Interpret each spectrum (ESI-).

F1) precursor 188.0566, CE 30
strong (>30%): 88.040 [C3H6NO2-] 144.103 170.046 [C7H8NO4-]
medium (5-30%): 144.122 74.025 [C2H4NO2-] 98.025 [C4H4NO2-] 144.959 143.119 126.056 [C6H8NO2-] 142.087 75.028
weak (<5%): 58.030 [C2H4NO-] 115.077 188.057 [precursor] 141.868 99.009 128.035 113.061 100.954
Annotation: Ion formula C7H10NO5-; adduct and structure open. Eluted at 78 s.

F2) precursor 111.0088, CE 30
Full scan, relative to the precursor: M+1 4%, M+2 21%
strong (>30%): 111.009 [precursor] 67.019 [C4H3O-]
medium (5-30%): 41.999 83.014 [C4H3O2-]
weak (<5%): 55.019 [C3H3O-] 41.003
Annotation: Ion C5H3O3-, likely [M-H]- of C5H4O3; structure open. Eluted at 79 s.
Chance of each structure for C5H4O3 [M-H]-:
  5-hydroxyfuran-2-carbaldehyde, O=Cc1ccc(O)o1, p=0.12
  5-hydroxypyran-2-one, O=c1ccc(O)co1, p=0.04
  3-hydroxy-2H-pyran-2-one, O=c1occcc1O, p=0.04
  something else, p=0.80

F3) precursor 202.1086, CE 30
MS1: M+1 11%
strong (>30%): 130.087 [C6H12NO2-]
medium (5-30%): 86.025 [C3H4NO2-]
weak (<5%): 158.046
Annotation: Ion C9H16NO4-, likely [M-H]- of C9H17NO4; structure open. Eluted at 79 s.
Chance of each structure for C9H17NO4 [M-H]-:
  2-(2-carboxyethylamino)-4-methylpentanoic acid, CC(C)CC(NCCC(=O)O)C(=O)O, p=0.10
  2-(2-carboxyethylamino)-3-methylpentanoic acid, CCC(C)C(NCCC(=O)O)C(=O)O, p=0.04
  something else, p=0.86

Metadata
Species: Lacticaseibacillus casei
MS platform: Thermo Orbitrap Exploris 120
Method: negative ion mode, reversed phase
Material: bacterial cells
Genotype: wild type
Medium: MRS
Treatment: hydrogen peroxide oxidative stress
Dose: 1.5 mM
Time: 2 hours
Project: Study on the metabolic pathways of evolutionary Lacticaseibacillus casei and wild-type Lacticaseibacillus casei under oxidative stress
